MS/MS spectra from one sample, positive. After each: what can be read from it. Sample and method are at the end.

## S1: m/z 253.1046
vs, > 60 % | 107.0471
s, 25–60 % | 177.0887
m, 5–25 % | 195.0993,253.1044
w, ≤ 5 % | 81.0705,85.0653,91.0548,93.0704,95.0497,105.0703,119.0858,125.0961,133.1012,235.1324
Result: The ion is C11H18NaO5+. Another ion of the same compound would help confirm this. tR 277 s.
Peaks: 93.0704 = C7H9+; 105.0703 = C8H9+; 107.0471 = C5H8NaO+; 177.0887 = C9H14NaO2+; 195.0993 = C9H16NaO3+; 253.1044 = precursor

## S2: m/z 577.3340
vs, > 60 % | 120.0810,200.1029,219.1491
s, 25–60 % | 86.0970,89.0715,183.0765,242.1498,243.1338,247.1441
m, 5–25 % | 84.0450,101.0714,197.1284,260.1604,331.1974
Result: Ion C28H45N6O7+, likely [M+H]+ of C28H44N6O7; structure open. tR 278 s.
Peaks: 84.0450 = C4H6NO+; 86.0970 = C5H12N+; 89.0715 = C3H9N2O+; 101.0714 = C4H9N2O+; 120.0810 = C8H10N+; 183.0765 = C8H11N2O3+; 197.1284 = C10H17N2O2+; 200.1029 = C8H14N3O3+; 219.1491 = C13H19N2O+; 242.1498 = C11H20N3O3+; 243.1338 = C11H19N2O4+; 247.1441 = C14H19N2O2+; 260.1604 = C11H22N3O4+; 331.1974 = C14H27N4O5+

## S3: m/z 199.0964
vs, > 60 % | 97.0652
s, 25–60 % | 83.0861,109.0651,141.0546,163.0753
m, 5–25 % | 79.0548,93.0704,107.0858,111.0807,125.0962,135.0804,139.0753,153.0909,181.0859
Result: The ion is C10H15O4+. tR 279 s.
Peaks: 79.0548 = C6H7+; 83.0861 = C6H11+; 93.0704 = C7H9+; 97.0652 = C6H9O+; 107.0858 = C8H11+; 109.0651 = C7H9O+; 111.0807 = C7H11O+; 125.0962 = C8H13O+; 135.0804 = C9H11O+; 139.0753 = C8H11O2+; 141.0546 = C7H9O3+; 153.0909 = C9H13O2+; 163.0753 = C10H11O2+; 181.0859 = C10H13O3+

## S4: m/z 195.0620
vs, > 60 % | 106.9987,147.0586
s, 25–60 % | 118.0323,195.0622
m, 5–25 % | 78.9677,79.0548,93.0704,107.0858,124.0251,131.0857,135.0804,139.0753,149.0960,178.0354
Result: Ion C6H15N2OS2+, likely [M+H]+ of C6H14N2OS2; structure open. tR 279 s.
Peaks: 78.9677 = CH3S2+; 79.0548 = C6H7+; 106.9987 = C3H7S2+; 118.0323 = C4H8NOS+; 124.0251 = C3H10NS2+; 147.0586 = C5H11N2OS+; 178.0354 = C6H12NOS2+; 195.0622 = precursor
Structure candidates for C6H14N2OS2 [M+H]+, most likely first: CSSCCNC(=O)CCN (in silico) (21%); none of these (79%)

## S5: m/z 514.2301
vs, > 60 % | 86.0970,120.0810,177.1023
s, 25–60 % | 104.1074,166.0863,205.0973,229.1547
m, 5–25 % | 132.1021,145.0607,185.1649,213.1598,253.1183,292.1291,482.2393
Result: Ion C25H32N5O7+, likely [M+H]+ of C25H31N5O7; structure open. tR 283 s.
Peaks: 86.0970 = C5H12N+; 104.1074 = C5H14NO+; 120.0810 = C8H10N+; 132.1021 = C6H14NO2+; 145.0607 = C5H9N2O3+; 166.0863 = C9H12NO2+; 177.1023 = C10H13N2O+; 185.1649 = C10H21N2O+; 205.0973 = C11H13N2O2+; 213.1598 = C11H21N2O2+; 229.1547 = C11H21N2O3+; 253.1183 = C12H17N2O4+; 292.1291 = C14H18N3O4+
Structure candidates for C25H31N5O7 [M+H]+, most likely first: NCC(=O)NC(Cc1ccccc1)C(=O)NCC(=O)NC(CO)C(=O)NC(Cc1ccccc1)C(=O)O (in silico) (16%); none of these (84%)

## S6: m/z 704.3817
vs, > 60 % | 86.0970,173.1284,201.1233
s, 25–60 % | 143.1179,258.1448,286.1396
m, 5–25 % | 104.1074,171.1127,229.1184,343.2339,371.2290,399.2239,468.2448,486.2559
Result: Ion C30H54N7O12+, likely [M+H]+ of C30H53N7O12; structure open. Likely class: Polypeptides. tR 288 s.
Peaks: 86.0970 = C5H12N+; 104.1074 = C5H14NO+; 143.1179 = C7H15N2O+; 171.1127 = C8H15N2O2+; 173.1284 = C8H17N2O2+; 201.1233 = C9H17N2O3+; 229.1184 = C10H17N2O4+; 258.1448 = C11H20N3O4+; 286.1396 = C12H20N3O5+; 343.2339 = C16H31N4O4+

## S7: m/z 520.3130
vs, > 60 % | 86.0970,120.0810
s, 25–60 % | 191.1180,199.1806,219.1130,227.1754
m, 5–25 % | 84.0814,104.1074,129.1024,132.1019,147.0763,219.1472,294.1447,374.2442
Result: Ion C26H42N5O6+, likely [M+H]+ of C26H41N5O6; structure open. tR 290 s.
Peaks: 84.0814 = C5H10N+; 86.0970 = C5H12N+; 104.1074 = C5H14NO+; 120.0810 = C8H10N+; 129.1024 = C6H13N2O+; 132.1019 = C6H14NO2+; 147.0763 = C5H11N2O3+; 191.1180 = C11H15N2O+; 199.1806 = C11H23N2O+; 219.1130 = C12H15N2O2+; 227.1754 = C12H23N2O2+; 294.1447 = C14H20N3O4+; 374.2442 = C21H32N3O3+

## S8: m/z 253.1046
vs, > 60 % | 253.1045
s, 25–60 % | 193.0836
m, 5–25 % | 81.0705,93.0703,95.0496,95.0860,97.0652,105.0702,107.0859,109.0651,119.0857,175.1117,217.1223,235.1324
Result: Ion C11H18NaO5+, likely [M+Na]+ of C11H18O5; structure open. tR 298 s.
Peaks: 81.0705 = C6H9+; 93.0703 = C7H9+; 95.0496 = C6H7O+; 95.0860 = C7H11+; 97.0652 = C6H9O+; 105.0702 = C8H9+; 107.0859 = C8H11+; 109.0651 = C7H9O+; 119.0857 = C9H11+; 193.0836 = C9H14NaO3+; 253.1045 = precursor

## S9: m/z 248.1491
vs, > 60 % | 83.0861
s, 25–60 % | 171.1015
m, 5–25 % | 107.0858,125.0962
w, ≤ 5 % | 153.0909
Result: Ion C11H22NO5+, likely [M+NH4]+ of C11H18O5; structure open. tR 300 s.
Peaks: 83.0861 = C6H11+; 107.0858 = C8H11+; 125.0962 = C8H13O+; 153.0909 = C9H13O2+; 171.1015 = C9H15O3+

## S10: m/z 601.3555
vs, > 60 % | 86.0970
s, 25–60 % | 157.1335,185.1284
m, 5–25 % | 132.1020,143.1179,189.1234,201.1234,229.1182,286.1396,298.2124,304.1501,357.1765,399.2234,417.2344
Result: Ion C27H49N6O9+, likely [M+H]+ of C27H48N6O9; structure open. Likely class: Carboxylic acids and derivatives. tR 302 s.
Peaks: 86.0970 = C5H12N+; 132.1020 = C6H14NO2+; 143.1179 = C7H15N2O+; 157.1335 = C8H17N2O+; 185.1284 = C9H17N2O2+; 189.1234 = C8H17N2O3+; 201.1234 = C9H17N2O3+; 229.1182 = C10H17N2O4+; 286.1396 = C12H20N3O5+; 298.2124 = C15H28N3O3+; 304.1501 = C12H22N3O6+; 357.1765 = C15H25N4O6+; 399.2234 = C18H31N4O6+; 417.2344 = C18H33N4O7+

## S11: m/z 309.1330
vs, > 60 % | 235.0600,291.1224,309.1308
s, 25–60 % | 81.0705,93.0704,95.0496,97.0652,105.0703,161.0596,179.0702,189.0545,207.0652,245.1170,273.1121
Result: Unassigned. tR 303 s.

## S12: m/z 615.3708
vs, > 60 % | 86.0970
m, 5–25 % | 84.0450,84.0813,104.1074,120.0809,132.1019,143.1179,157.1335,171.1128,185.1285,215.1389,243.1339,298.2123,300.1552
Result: Ion C28H51N6O9+, likely [M+H]+ of C28H50N6O9; structure open. tR 304 s.
Peaks: 84.0450 = C4H6NO+; 84.0813 = C5H10N+; 86.0970 = C5H12N+; 104.1074 = C5H14NO+; 120.0809 = C8H10N+; 132.1019 = C6H14NO2+; 143.1179 = C7H15N2O+; 157.1335 = C8H17N2O+; 171.1128 = C8H15N2O2+; 185.1285 = C9H17N2O2+; 215.1389 = C10H19N2O3+; 243.1339 = C11H19N2O4+; 298.2123 = C15H28N3O3+; 300.1552 = C13H22N3O5+

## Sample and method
Source given for the study: environmental samples
Mass spectrometer: Q Exactive
Setting: sea foam
Material: seawater dissolved organic matter
Extract: PPL solid-phase extraction
Dataset: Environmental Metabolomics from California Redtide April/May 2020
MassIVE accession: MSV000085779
